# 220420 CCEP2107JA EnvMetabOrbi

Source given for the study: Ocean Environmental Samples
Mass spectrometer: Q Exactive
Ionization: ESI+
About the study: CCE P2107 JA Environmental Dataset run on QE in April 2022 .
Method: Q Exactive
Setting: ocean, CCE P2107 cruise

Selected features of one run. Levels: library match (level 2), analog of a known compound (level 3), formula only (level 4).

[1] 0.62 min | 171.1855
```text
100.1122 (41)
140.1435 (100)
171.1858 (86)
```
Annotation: C10H23N2+; most likely C10H22N2 as [M+H]+. No structure assigned.
Peaks: m/z 171.1858 precursor; m/z 140.1435 C9H18N+; m/z 100.1122 C6H14N+

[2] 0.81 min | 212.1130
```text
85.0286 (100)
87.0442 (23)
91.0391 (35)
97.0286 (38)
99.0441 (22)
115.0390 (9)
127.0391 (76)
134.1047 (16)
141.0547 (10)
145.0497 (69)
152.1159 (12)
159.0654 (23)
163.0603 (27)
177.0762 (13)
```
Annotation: C7H18NO6+; most likely C7H14O6 as [M+NH4]+. No structure assigned.
Peaks: m/z 177.0762 C7H13O5+; m/z 163.0603 C6H11O5+; m/z 159.0654 C7H11O4+; m/z 145.0497 C6H9O4+; m/z 141.0547 C7H9O3+; m/z 127.0391 C6H7O3+; m/z 115.0390 C5H7O3+; m/z 99.0441 C5H7O2+; m/z 97.0286 C5H5O2+; m/z 91.0391 C3H7O3+; m/z 87.0442 C4H7O2+; m/z 85.0286 C4H5O2+

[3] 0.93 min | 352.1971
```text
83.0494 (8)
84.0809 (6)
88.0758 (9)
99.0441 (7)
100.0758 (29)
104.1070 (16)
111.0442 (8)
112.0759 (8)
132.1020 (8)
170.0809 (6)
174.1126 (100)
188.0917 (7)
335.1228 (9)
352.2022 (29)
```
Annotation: The ion is C15H30NO8+. Class: Organooxygen compounds.
Peaks: m/z 188.0917 C8H14NO4+; m/z 174.1126 C8H16NO3+; m/z 170.0809 C8H12NO3+; m/z 132.1020 C6H14NO2+; m/z 112.0759 C6H10NO+; m/z 111.0442 C6H7O2+; m/z 104.1070 C5H14NO+; m/z 100.0758 C5H10NO+; m/z 99.0441 C5H7O2+; m/z 88.0758 C4H10NO+; m/z 84.0809 C5H10N+; m/z 83.0494 C5H7O+

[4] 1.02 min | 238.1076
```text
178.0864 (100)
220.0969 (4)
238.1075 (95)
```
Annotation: C12H16NO4+; most likely C12H15NO4 as [M+H]+. No structure assigned.
Peaks: m/z 238.1075 precursor; m/z 220.0969 C12H14NO3+; m/z 178.0864 C10H12NO2+

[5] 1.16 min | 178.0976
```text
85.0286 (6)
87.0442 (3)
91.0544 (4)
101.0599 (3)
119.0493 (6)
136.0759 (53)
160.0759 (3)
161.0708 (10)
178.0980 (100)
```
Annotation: The ion is C9H12N3O+.
Peaks: m/z 178.0980 precursor; m/z 161.0708 C9H9N2O+; m/z 136.0759 C8H10NO+; m/z 119.0493 C8H7O+; m/z 91.0544 C7H7+

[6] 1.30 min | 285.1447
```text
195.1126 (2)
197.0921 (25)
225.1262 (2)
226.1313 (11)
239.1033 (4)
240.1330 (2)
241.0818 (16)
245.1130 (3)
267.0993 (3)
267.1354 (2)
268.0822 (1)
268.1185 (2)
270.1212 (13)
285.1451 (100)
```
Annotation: C13H21N2O5+; most likely C13H20N2O5 as [M+H]+. No structure assigned.
Peaks: m/z 285.1451 precursor; m/z 270.1212 C12H18N2O5+•; m/z 268.1185 C13H18NO5+; m/z 245.1130 C10H17N2O5+; m/z 241.0818 C10H13N2O5+; m/z 239.1033 C11H15N2O4+; m/z 226.1313 C11H18N2O3+•; m/z 197.0921 C9H13N2O3+; m/z 195.1126 C10H15N2O2+
Structure candidates for C13H20N2O5 [M+H]+, most likely first: Palythene, CC=CNC1=C(OC)C(=NCC(=O)O)CC(O)(CO)C1 0.48; not listed 0.52

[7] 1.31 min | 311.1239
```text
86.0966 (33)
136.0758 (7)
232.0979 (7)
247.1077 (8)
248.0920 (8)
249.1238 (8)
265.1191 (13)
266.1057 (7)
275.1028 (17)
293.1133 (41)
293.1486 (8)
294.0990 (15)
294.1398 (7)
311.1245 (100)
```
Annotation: C14H19N2O6+; most likely C14H18N2O6 as [M+H]+. No structure assigned.
Peaks: m/z 311.1245 precursor; m/z 293.1133 C14H17N2O5+; m/z 275.1028 C14H15N2O4+; m/z 265.1191 C13H17N2O4+; m/z 249.1238 C13H17N2O3+; m/z 248.0920 C13H14NO4+; m/z 247.1077 C13H15N2O3+; m/z 232.0979 C13H14NO3+; m/z 136.0758 C8H10NO+; m/z 86.0966 C5H12N+

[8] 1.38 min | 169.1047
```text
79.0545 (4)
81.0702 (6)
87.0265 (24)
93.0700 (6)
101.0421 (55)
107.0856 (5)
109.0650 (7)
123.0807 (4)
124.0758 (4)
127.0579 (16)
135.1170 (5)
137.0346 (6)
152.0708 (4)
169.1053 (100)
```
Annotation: The ion is C10H17S+.
Peaks: m/z 169.1053 precursor; m/z 135.1170 C10H15+; m/z 127.0579 C7H11S+; m/z 107.0856 C8H11+; m/z 101.0421 C5H9S+; m/z 93.0700 C7H9+; m/z 87.0265 C4H7S+; m/z 81.0702 C6H9+; m/z 79.0545 C6H7+

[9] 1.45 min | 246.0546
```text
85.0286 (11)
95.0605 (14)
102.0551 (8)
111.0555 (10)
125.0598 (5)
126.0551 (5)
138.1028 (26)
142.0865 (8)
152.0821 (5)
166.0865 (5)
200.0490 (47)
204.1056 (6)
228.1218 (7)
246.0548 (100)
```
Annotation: Best ion formula, uncertain: C8H12N3O4S+.
Peaks: m/z 246.0548 precursor; m/z 200.0490 C7H10N3O2S+; m/z 152.0821 C7H10N3O+; m/z 142.0865 C7H12NO2+; m/z 138.1028 C7H12N3+; m/z 126.0551 C6H8NO2+; m/z 125.0598 C7H9O2+; m/z 111.0555 C5H7N2O+; m/z 102.0551 C4H8NO2+; m/z 95.0605 C5H7N2+; m/z 85.0286 C4H5O2+

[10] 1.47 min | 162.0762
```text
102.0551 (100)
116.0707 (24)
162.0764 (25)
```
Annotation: C6H12NO4+; most likely C6H11NO4 as [M+H]+. No structure assigned. Class: Carboxylic acids and derivatives.
Peaks: m/z 162.0764 precursor; m/z 116.0707 C5H10NO2+; m/z 102.0551 C4H8NO2+
Structure candidates for C6H11NO4 [M+H]+, most likely first: 3-(2-carboxyethylamino)propanoic acid, O=C(O)CCNCCC(=O)O 0.09; methyl glutamate, COC(=O)C(N)CCC(=O)O 0.06; 3-(methylamino)pentanedioic acid, CNC(CC(=O)O)CC(=O)O 0.04; not listed 0.81

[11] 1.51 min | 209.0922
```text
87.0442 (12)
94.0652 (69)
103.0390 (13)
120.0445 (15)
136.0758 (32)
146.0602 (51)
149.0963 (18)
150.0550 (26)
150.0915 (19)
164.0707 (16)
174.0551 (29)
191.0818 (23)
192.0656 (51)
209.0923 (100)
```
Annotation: Tentative: Kynurenine (C10H12N2O3, [M+H]+), Nc1ccccc1C(=O)CC(N)C(=O)O, or a close isomer.
Peaks: m/z 209.0923 precursor; m/z 192.0656 C10H10NO3+; m/z 174.0551 C10H8NO2+; m/z 164.0707 C9H10NO2+; m/z 150.0550 C8H8NO2+; m/z 146.0602 C9H8NO+; m/z 136.0758 C8H10NO+; m/z 120.0445 C7H6NO+; m/z 94.0652 C6H8N+

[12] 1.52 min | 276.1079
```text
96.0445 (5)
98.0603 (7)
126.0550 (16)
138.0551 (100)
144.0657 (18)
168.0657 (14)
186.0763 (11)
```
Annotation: The ion is C11H18NO7+. Class: Organooxygen compounds.
Peaks: m/z 186.0763 C8H12NO4+; m/z 168.0657 C8H10NO3+; m/z 144.0657 C6H10NO3+; m/z 138.0551 C7H8NO2+; m/z 126.0550 C6H8NO2+; m/z 98.0603 C5H8NO+; m/z 96.0445 C5H6NO+

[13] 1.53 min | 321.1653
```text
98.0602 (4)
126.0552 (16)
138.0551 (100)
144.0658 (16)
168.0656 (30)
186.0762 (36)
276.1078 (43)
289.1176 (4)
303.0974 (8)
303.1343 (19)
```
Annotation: The ion is C13H25N2O7+. Class: Organooxygen compounds.
Peaks: m/z 276.1078 C11H18NO7+; m/z 186.0762 C8H12NO4+; m/z 168.0656 C8H10NO3+; m/z 144.0658 C6H10NO3+; m/z 138.0551 C7H8NO2+; m/z 126.0552 C6H8NO2+; m/z 98.0602 C5H8NO+

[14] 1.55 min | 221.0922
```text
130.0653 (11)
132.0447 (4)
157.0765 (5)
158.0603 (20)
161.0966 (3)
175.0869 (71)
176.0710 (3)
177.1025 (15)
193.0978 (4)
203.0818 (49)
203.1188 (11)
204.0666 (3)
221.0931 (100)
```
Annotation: The ion is C11H13N2O3+.
Peaks: m/z 221.0931 precursor; m/z 204.0666 C11H10NO3+; m/z 203.0818 C11H11N2O2+; m/z 193.0978 C10H13N2O2+; m/z 177.1025 C10H13N2O+; m/z 176.0710 C10H10NO2+; m/z 175.0869 C10H11N2O+; m/z 158.0603 C10H8NO+; m/z 157.0765 C10H9N2+; m/z 132.0447 C8H6NO+; m/z 130.0653 C9H8N+

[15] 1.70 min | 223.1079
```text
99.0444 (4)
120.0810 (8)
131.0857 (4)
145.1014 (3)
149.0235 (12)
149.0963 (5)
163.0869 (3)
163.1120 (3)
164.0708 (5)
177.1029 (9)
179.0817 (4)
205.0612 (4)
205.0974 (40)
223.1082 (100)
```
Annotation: The ion is C11H15N2O3+.
Peaks: m/z 223.1082 precursor; m/z 205.0974 C11H13N2O2+; m/z 179.0817 C9H11N2O2+; m/z 177.1029 C10H13N2O+; m/z 164.0708 C9H10NO2+; m/z 163.0869 C9H11N2O+; m/z 149.0963 C10H13O+; m/z 149.0235 C8H5O3+; m/z 131.0857 C10H11+; m/z 120.0810 C8H10N+; m/z 99.0444 C5H7O2+

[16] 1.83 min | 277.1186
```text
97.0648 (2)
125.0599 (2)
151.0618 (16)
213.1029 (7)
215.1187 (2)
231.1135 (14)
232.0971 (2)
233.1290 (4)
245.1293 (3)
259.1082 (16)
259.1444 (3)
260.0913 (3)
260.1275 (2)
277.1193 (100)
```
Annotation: The ion is C14H17N2O4+.
Peaks: m/z 277.1193 precursor; m/z 260.0913 C14H14NO4+; m/z 259.1082 C14H15N2O3+; m/z 233.1290 C13H17N2O2+; m/z 232.0971 C13H14NO3+; m/z 231.1135 C13H15N2O2+; m/z 215.1187 C13H15N2O+; m/z 213.1029 C13H13N2O+; m/z 125.0599 C7H9O2+; m/z 97.0648 C6H9O+

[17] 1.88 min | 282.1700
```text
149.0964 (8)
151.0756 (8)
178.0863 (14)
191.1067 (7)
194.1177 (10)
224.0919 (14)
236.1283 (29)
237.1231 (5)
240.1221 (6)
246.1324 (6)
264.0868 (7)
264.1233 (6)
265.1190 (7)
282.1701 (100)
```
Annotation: The ion is C15H24NO4+.
Peaks: m/z 282.1701 precursor; m/z 236.1283 C13H18NO3+; m/z 224.0919 C11H14NO4+; m/z 194.1177 C11H16NO2+; m/z 191.1067 C12H15O2+; m/z 178.0863 C10H12NO2+; m/z 151.0756 C9H11O2+; m/z 149.0964 C10H13O+

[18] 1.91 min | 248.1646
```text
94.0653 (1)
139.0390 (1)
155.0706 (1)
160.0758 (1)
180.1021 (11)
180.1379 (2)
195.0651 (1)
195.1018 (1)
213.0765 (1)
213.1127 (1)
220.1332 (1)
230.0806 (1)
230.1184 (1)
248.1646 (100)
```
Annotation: The ion is C15H22NO2+.
Peaks: m/z 248.1646 precursor; m/z 220.1332 C13H18NO2+; m/z 180.1379 C11H18NO+; m/z 180.1021 C10H14NO2+; m/z 160.0758 C10H10NO+; m/z 94.0653 C6H8N+

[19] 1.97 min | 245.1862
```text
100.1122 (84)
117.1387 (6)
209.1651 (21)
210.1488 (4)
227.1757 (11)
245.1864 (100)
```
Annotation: C12H25N2O3+; most likely C12H24N2O3 as [M+H]+. No structure assigned.
Peaks: m/z 245.1864 precursor; m/z 227.1757 C12H23N2O2+; m/z 210.1488 C12H20NO2+; m/z 209.1651 C12H21N2O+; m/z 117.1387 C6H17N2+; m/z 100.1122 C6H14N+
Structure candidates for C12H24N2O3 [M+H]+, most likely first: 6-(6-aminohexylamino)-6-oxohexanoic acid, NCCCCCCNC(=O)CCCCC(=O)O (in silico) 0.22; not listed 0.78

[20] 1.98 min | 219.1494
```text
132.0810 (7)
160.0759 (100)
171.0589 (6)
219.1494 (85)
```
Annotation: The ion is C13H19N2O+. Class: Indoles and derivatives.
Peaks: m/z 219.1494 precursor; m/z 160.0759 C10H10NO+; m/z 132.0810 C9H10N+
Structure candidates, most likely first: Cinobufotenine, C[N+](C)(C)CCc1c[nH]c2ccc(O)cc12 as [M]+ 0.18; N-despropyl ropinirole, CCCNCCc1cccc2c1CC(=O)N2 as [M+H]+ 0.03; not listed 0.79
